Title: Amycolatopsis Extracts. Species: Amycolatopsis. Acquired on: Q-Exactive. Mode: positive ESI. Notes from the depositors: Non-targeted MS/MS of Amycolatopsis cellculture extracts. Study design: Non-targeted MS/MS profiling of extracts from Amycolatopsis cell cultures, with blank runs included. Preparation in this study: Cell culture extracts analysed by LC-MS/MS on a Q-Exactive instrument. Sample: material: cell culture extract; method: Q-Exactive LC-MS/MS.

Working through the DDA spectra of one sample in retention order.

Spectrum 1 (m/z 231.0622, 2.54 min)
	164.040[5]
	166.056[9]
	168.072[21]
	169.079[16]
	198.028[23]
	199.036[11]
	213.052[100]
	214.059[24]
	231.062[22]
Ion C9H15N2OS2+, likely [M+H]+ of C9H14N2OS2; structure open.
Peak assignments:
  m/z 168.072 C8H12N2S+•
  m/z 169.079 C8H13N2S+
  m/z 198.028 C8H10N2S2+•
  m/z 199.036 C8H11N2S2+
  m/z 213.052 C9H13N2S2+
  m/z 214.059 C9H14N2S2+•
  m/z 231.062 precursor

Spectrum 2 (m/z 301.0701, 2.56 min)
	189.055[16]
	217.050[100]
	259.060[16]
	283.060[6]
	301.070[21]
Ion formula C16H13O6+; adduct and structure open.
Peak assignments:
  m/z 189.055 C11H9O3+
  m/z 217.050 C12H9O4+
  m/z 259.060 C14H11O5+
  m/z 283.060 C16H11O5+
  m/z 301.070 precursor

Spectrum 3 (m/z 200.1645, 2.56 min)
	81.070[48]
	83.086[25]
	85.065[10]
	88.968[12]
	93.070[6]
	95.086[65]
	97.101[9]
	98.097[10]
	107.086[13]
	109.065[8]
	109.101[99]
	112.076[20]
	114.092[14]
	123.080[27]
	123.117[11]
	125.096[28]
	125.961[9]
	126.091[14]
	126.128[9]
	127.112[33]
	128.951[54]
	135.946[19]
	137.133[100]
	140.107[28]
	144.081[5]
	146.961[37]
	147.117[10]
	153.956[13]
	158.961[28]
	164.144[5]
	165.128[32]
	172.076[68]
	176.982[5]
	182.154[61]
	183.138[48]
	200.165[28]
Ion formula C11H22NO2+; adduct and structure open.
Peak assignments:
  m/z 81.070 C6H9+
  m/z 83.086 C6H11+
  m/z 85.065 C5H9O+
  m/z 93.070 C7H9+
  m/z 95.086 C7H11+
  m/z 97.101 C7H13+
  m/z 107.086 C8H11+
  m/z 109.065 C7H9O+
  m/z 109.101 C8H13+
  m/z 123.080 C8H11O+
  m/z 123.117 C9H15+
  m/z 125.096 C8H13O+
  m/z 127.112 C8H15O+
  m/z 137.133 C10H17+
  m/z 147.117 C11H15+
  m/z 164.144 C11H18N+
  m/z 165.128 C11H17O+
  m/z 182.154 C11H20NO+
  m/z 183.138 C11H19O2+
  m/z 200.165 precursor

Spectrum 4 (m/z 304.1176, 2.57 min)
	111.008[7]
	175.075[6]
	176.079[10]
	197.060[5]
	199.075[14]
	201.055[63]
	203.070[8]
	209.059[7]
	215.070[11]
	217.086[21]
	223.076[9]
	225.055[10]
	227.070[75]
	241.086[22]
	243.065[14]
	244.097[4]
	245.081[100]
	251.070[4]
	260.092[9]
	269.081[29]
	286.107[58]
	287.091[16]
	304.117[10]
Ion formula C16H18NO5+; adduct and structure open.
Peak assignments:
  m/z 111.008 C5H3O3+
  m/z 175.075 C11H11O2+
  m/z 197.060 C13H9O2+
  m/z 199.075 C13H11O2+
  m/z 201.055 C12H9O3+
  m/z 203.070 C12H11O3+
  m/z 209.059 C14H9O2+
  m/z 215.070 C13H11O3+
  m/z 217.086 C13H13O3+
  m/z 223.076 C15H11O2+
  m/z 225.055 C14H9O3+
  m/z 227.070 C14H11O3+
  m/z 241.086 C15H13O3+
  m/z 243.065 C14H11O4+
  m/z 244.097 C14H14NO3+
  m/z 245.081 C14H13O4+
  m/z 251.070 C16H11O3+
  m/z 260.092 C14H14NO4+
  m/z 269.081 C16H13O4+
  m/z 286.107 C16H16NO4+
  m/z 287.091 C16H15O5+
  m/z 304.117 precursor

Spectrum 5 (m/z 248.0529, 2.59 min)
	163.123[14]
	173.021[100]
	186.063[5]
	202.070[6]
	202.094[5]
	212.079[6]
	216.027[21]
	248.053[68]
Ion formula C10H11NNaO5+; adduct and structure open. This ion alone may not settle the call.
Peak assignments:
  m/z 173.021 C8H6NaO3+
  m/z 216.027 C9H7NNaO4+
  m/z 248.053 precursor

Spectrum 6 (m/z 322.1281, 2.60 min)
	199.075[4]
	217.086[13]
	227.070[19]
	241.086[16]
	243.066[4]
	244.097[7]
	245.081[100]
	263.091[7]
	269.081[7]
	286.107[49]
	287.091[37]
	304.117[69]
Ion C16H20NO6+, likely [M+H]+ of C16H19NO6; structure open.
Peak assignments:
  m/z 199.075 C13H11O2+
  m/z 217.086 C13H13O3+
  m/z 227.070 C14H11O3+
  m/z 241.086 C15H13O3+
  m/z 243.066 C14H11O4+
  m/z 244.097 C14H14NO3+
  m/z 245.081 C14H13O4+
  m/z 263.091 C14H15O5+
  m/z 269.081 C16H13O4+
  m/z 286.107 C16H16NO4+
  m/z 287.091 C16H15O5+
  m/z 304.117 C16H18NO5+

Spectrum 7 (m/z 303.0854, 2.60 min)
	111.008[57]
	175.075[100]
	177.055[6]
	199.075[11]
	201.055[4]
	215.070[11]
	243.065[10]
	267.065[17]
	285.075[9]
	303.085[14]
Ion C16H15O6+, likely [M+H]+ of C16H14O6; structure open.
Ranked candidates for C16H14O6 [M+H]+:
  CC1(O)CC(=O)c2c(Cc3cc(O)cc(=O)o3)cccc2O1 (0.16)
  EM18, CC1(O)CC(=O)c2c(O)cccc2C1c1cc(=O)cc(O)o1 (0.14)
  Mutactin, Cc1cc(O)c2c(c1-c1cc(=O)cc(O)o1)CC(O)CC2=O (0.05)
  Cc1cccc2c1C(=O)CC(O)(Cc1cc(=O)cc(O)o1)O2 (in silico) (0.03)
  not listed (0.62)
Peak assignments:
  m/z 111.008 C5H3O3+
  m/z 175.075 C11H11O2+
  m/z 177.055 C10H9O3+
  m/z 199.075 C13H11O2+
  m/z 201.055 C12H9O3+
  m/z 215.070 C13H11O3+
  m/z 243.065 C14H11O4+
  m/z 267.065 C16H11O4+
  m/z 285.075 C16H13O5+
  m/z 303.085 precursor

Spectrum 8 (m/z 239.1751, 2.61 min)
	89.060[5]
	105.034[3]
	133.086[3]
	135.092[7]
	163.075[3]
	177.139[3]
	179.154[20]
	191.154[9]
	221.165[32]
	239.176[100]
Ion C13H23N2O2+, likely [M+H]+ of C13H22N2O2; structure open.
Peak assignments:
  m/z 105.034 C7H5O+
  m/z 135.092 C8H11N2+
  m/z 177.139 C11H17N2+
  m/z 179.154 C11H19N2+
  m/z 191.154 C12H19N2+
  m/z 221.165 C13H21N2O+
  m/z 239.176 precursor

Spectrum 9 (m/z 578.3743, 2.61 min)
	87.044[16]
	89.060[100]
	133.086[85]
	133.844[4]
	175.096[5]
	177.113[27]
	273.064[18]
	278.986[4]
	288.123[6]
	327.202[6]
Ion C25H56NO13+, likely [M+NH4]+ of C25H52O13; structure open.
Ranked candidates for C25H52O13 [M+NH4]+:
  COCCOCCOCCOCCOCCOCCOCCOCCOCCOCCOCCOCCO (0.19)
  CC(O)COCCOCCOCCOCCOCCOCCOCCOCCOCCOCCOCCO (0.11)
  not listed (0.70)
Peak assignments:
  m/z 87.044 C4H7O2+
  m/z 89.060 C4H9O2+
  m/z 133.086 C6H13O3+
  m/z 175.096 C8H15O4+
  m/z 177.113 C8H17O4+
  m/z 288.123 C16H18NO4+
  m/z 327.202 C14H31O8+

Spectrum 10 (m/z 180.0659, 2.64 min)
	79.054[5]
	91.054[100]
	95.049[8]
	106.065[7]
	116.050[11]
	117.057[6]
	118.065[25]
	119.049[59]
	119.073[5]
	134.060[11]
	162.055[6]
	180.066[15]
Ion C9H10NO3+, likely [M+H]+ of C9H9NO3; structure open.
Peak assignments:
  m/z 79.054 C6H7+
  m/z 91.054 C7H7+
  m/z 95.049 C6H7O+
  m/z 106.065 C7H8N+
  m/z 116.050 C8H6N+
  m/z 118.065 C8H8N+
  m/z 119.049 C8H7O+
  m/z 134.060 C8H8NO+
  m/z 162.055 C9H8NO2+
  m/z 180.066 precursor

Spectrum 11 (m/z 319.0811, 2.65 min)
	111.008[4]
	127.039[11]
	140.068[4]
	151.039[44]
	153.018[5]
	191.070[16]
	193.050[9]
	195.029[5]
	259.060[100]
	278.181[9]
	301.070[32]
[M+H]+ of Octoketide 4b (C16H14O7); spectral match. Cc1cc(O)cc2c1C(=O)CC(O)(Cc1cc(=O)cc(O)o1)O2.
Peak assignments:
  m/z 111.008 C5H3O3+ from *c1cc(=O)cc(O)o1
  m/z 127.039 C6H7O3+ from *Cc1cc(=O)cc(O)o1
  m/z 151.039 C8H7O3+
  m/z 153.018 C7H5O4+
  m/z 191.070 C11H11O3+
  m/z 193.050 C10H9O4+ from *C1(O)CC(=O)c2c(C)cc(O)cc2O1
  m/z 195.029 C9H7O5+
  m/z 259.060 C14H11O5+
  m/z 301.070 C16H13O6+

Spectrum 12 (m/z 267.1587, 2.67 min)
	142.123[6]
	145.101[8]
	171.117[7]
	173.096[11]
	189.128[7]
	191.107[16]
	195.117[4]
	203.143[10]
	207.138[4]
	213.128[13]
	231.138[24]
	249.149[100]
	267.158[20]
Ion formula C15H23O4+; adduct and structure open.
Peak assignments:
  m/z 145.101 C11H13+
  m/z 171.117 C13H15+
  m/z 173.096 C12H13O+
  m/z 189.128 C13H17O+
  m/z 191.107 C12H15O2+
  m/z 195.117 C15H15+
  m/z 203.143 C14H19O+
  m/z 207.138 C13H19O2+
  m/z 213.128 C15H17O+
  m/z 231.138 C15H19O2+
  m/z 249.149 C15H21O3+
  m/z 267.158 precursor

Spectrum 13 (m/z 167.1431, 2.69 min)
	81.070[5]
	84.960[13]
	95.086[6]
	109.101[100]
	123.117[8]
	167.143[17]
Ion formula C11H19O+; adduct and structure open.
Peak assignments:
  m/z 81.070 C6H9+
  m/z 95.086 C7H11+
  m/z 109.101 C8H13+
  m/z 123.117 C9H15+
  m/z 167.143 precursor

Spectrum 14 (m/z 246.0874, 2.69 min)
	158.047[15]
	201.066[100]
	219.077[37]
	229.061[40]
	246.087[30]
C12H11N3O3, seen as [M+H]+. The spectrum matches Dipyrimicin B, COc1cc(C(N)=O)nc(-c2ccccn2)c1O (MSI level 2). Compound class: Organoheterocyclic compounds > Pyridines and derivatives.
Peak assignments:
  m/z 158.047 C9H6N2O+•
  m/z 201.066 C11H9N2O2+
  m/z 219.077 C11H11N2O3+
  m/z 229.061 C12H9N2O3+
  m/z 246.087 precursor

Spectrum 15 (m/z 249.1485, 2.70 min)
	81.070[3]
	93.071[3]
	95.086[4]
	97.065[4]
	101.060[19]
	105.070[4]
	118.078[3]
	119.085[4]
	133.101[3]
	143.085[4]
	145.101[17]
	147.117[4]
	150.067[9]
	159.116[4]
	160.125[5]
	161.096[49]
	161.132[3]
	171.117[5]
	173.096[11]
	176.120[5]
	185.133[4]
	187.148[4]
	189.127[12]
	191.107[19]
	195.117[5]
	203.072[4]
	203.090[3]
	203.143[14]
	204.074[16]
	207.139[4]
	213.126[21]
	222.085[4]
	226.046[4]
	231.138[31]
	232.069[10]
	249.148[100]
Ion formula C15H21O3+; adduct and structure open.
Peak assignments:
  m/z 81.070 C6H9+
  m/z 93.071 C7H9+
  m/z 95.086 C7H11+
  m/z 97.065 C6H9O+
  m/z 101.060 C5H9O2+
  m/z 105.070 C8H9+
  m/z 119.085 C9H11+
  m/z 133.101 C10H13+
  m/z 143.085 C11H11+
  m/z 145.101 C11H13+
  m/z 147.117 C11H15+
  m/z 150.067 C9H10O2+•
  m/z 159.116 C12H15+
  m/z 161.096 C11H13O+
  m/z 161.132 C12H17+
  m/z 171.117 C13H15+
  m/z 173.096 C12H13O+
  m/z 176.120 C12H16O+•
  m/z 185.133 C14H17+
  m/z 187.148 C14H19+
  m/z 189.127 C13H17O+
  m/z 191.107 C12H15O2+
  m/z 195.117 C15H15+
  m/z 203.143 C14H19O+
  m/z 207.139 C13H19O2+
  m/z 213.126 C15H17O+
  m/z 231.138 C15H19O2+
  m/z 249.148 precursor

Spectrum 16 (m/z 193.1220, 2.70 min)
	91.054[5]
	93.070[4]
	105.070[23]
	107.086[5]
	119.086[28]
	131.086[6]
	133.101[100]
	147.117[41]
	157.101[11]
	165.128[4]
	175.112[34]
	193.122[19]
Ion formula C12H17O2+; adduct and structure open.
Peak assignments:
  m/z 91.054 C7H7+
  m/z 93.070 C7H9+
  m/z 105.070 C8H9+
  m/z 107.086 C8H11+
  m/z 119.086 C9H11+
  m/z 131.086 C10H11+
  m/z 133.101 C10H13+
  m/z 147.117 C11H15+
  m/z 157.101 C12H13+
  m/z 165.128 C11H17O+
  m/z 175.112 C12H15O+
  m/z 193.122 precursor

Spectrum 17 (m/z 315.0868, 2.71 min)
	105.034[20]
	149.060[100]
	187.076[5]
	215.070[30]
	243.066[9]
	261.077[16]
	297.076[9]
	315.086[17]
Ion C17H15O6+, likely [M+H]+ of C17H14O6; structure open.
Peak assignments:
  m/z 105.034 C7H5O+
  m/z 149.060 C9H9O2+
  m/z 187.076 C12H11O2+
  m/z 215.070 C13H11O3+
  m/z 243.066 C14H11O4+
  m/z 261.077 C14H13O5+
  m/z 297.076 C17H13O5+
  m/z 315.086 precursor

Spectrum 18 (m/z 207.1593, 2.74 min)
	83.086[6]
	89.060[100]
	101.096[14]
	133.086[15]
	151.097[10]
C10H22O4, seen as [M+H]+; assigned to Triethylene glycol monobutyl ether, CCCCOCCOCCOCCO. Likely class: Organooxygen compounds.
Ranked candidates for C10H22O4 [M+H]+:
  Triethylene glycol monobutyl ether, CCCCOCCOCCOCCO (0.98)
  not listed (0.02)
Peak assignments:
  m/z 83.086 C6H11+
  m/z 89.060 C4H9O2+ from *CCOCCO
  m/z 101.096 C6H13O+ from *CCOCCCC
  m/z 133.086 C6H13O3+ from *CCOCCOCCO
  m/z 151.097 C6H15O4+ from *OCCOCCOCCO
